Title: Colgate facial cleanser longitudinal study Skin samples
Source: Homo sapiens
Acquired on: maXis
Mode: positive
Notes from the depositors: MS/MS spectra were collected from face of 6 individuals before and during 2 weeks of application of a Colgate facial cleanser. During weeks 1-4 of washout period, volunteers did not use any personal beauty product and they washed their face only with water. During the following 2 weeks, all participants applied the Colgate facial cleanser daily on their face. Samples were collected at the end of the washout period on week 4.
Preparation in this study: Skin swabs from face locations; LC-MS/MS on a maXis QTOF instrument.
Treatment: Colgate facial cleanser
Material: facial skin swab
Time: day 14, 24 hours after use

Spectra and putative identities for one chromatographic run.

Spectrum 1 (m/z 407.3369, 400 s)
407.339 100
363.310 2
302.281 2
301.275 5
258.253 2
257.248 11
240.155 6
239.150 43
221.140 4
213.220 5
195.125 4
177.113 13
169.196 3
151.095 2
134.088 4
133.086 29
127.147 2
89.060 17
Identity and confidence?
Tentative: Laureth-5 (C22H46O6, [M+H]+), CCCCCCCCCCCCOCCOCCOCCOCCOCCO, or a close isomer. The spectrum does not place double bonds or branches. Class: Organooxygen compounds.
Peaks: 407.339 C22H47O6+ precursor | 239.150 C10H23O6+ | 169.196 C12H25+ | 127.147 C9H19+

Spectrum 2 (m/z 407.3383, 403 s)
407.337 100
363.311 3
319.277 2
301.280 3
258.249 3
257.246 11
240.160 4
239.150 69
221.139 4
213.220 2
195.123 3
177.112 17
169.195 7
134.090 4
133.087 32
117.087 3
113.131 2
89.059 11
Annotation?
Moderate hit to Laureth-5, O(CCCCCCCCCCCC)CCOCCOCCOCCOCCO; C22H46O6 as [M+H]+. The formula is firmer than the structure. The spectrum does not place double bonds or branches. Class: Organooxygen compounds.
Peaks: 407.337 C22H47O6+ precursor | 239.150 C10H23O6+ | 195.123 C8H19O5+ | 169.195 C12H25+ | 113.131 C8H17+

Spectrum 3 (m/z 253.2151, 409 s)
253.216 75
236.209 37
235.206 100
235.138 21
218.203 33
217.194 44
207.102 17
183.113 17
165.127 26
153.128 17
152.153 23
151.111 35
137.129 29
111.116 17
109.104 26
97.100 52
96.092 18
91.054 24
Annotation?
The ion is C16H29O2+.
Peaks: 253.216 C16H29O2+ precursor | 235.206 C16H27O+ (loss of H2O) | 217.194 C16H25+ (loss of 2 H2O) | 165.127 C11H17O+ (loss of C5H12O) | 153.128 C10H17O+ | 151.111 C10H15O+ | 111.116 C8H15+ | 97.100 C7H13+ | 91.054 C7H7+

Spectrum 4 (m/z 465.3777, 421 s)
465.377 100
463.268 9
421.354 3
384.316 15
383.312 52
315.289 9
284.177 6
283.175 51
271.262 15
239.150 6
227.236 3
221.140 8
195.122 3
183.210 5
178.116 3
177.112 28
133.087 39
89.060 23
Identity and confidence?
Ion C25H53O7+, likely [M+H]+ of C25H52O7; structure open. Class: Organooxygen compounds.
Ranked candidates for C25H52O7 [M+H]+: CCCCCCCCCCCCCOCCOCCOCCOCCOCCOCCO, p=28% | CC(C)CCCCCCCCCCOCCOCCOCCOCCOCCOCCO, p=12% | something else, p=60%
Peaks: 465.377 C25H53O7+ precursor | 421.354 C23H49O6+ (loss of C2H4O) | 383.312 C23H43O4+ (loss of C2H10O3) | 315.289 C19H39O3+ | 283.175 C12H27O7+ | 271.262 C17H35O2+ | 239.150 C10H23O6+ | 227.236 C15H31O+ | 195.122 C8H19O5+ | 183.210 C13H27+

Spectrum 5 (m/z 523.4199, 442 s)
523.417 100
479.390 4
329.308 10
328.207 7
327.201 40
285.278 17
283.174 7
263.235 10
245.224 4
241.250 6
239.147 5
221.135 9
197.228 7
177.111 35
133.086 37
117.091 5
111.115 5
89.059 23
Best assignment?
Ion C28H59O8+, likely [M+H]+ of C28H58O8; structure open. Class: Organooxygen compounds.
Ranked candidates for C28H58O8 [M+H]+: CCCCCCCCCCCCCCOCCOCCOCCOCCOCCOCCOCCO, p=45% | something else, p=55%
Peaks: 523.417 C28H59O8+ precursor | 479.390 C26H55O7+ (loss of C2H4O) | 327.201 C14H31O8+ | 285.278 C18H37O2+ | 283.174 C12H27O7+ | 263.235 C18H31O+ | 245.224 C18H29+ | 241.250 C16H33O+ | 239.147 C10H23O6+ | 197.228 C14H29+ | 117.091 C6H13O2+ | 111.115 C8H15+

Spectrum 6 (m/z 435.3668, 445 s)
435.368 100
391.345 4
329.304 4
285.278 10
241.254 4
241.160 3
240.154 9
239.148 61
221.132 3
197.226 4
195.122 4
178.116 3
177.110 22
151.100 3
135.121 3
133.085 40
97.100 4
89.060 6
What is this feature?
Ion C24H51O6+, likely [M+H]+ of C24H50O6; structure open. Class: Organooxygen compounds.
Ranked candidates for C24H50O6 [M+H]+: CCCCCCCCCCCCCCOCCOCCOCCOCCOCCO, p=51% | something else, p=49%
Peaks: 435.368 C24H51O6+ precursor | 329.304 C20H41O3+ | 285.278 C18H37O2+ | 241.254 C16H33O+ | 239.148 C10H23O6+ | 197.226 C14H29+ | 195.122 C8H19O5+ | 97.100 C7H13+

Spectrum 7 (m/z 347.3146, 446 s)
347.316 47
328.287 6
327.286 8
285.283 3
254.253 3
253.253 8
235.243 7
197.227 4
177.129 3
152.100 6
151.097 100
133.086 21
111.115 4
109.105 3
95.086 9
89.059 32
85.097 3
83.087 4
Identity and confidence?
Ion C20H43O4+, likely [M+H]+ of C20H42O4; structure open. Class: Organooxygen compounds.
Ranked candidates for C20H42O4 [M+H]+: 2-[2-(2-tetradecoxyethoxy)ethoxy]ethanol, CCCCCCCCCCCCCCOCCOCCOCCO, p=60% | something else, p=40%
Peaks: 347.316 C20H43O4+ precursor | 253.253 C17H33O+ (loss of C3H10O3) | 235.243 C17H31+ | 197.227 C14H29+ | 151.097 C6H15O4+ | 95.086 C7H11+

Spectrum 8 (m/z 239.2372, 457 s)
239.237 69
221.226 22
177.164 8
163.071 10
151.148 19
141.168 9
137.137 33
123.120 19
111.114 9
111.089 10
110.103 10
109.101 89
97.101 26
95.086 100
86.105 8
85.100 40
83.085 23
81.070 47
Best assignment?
The ion is C16H31O+. Class: Fatty Acyls.
Peaks: 239.237 C16H31O+ precursor | 221.226 C16H29+ (loss of H2O) | 177.164 C13H21+ (loss of C3H10O) | 151.148 C11H19+ (loss of C5H12O) | 109.101 C8H13+ | 97.101 C7H13+ | 95.086 C7H11+ | 85.100 C6H13+ | 83.085 C6H11+ | 81.070 C6H9+
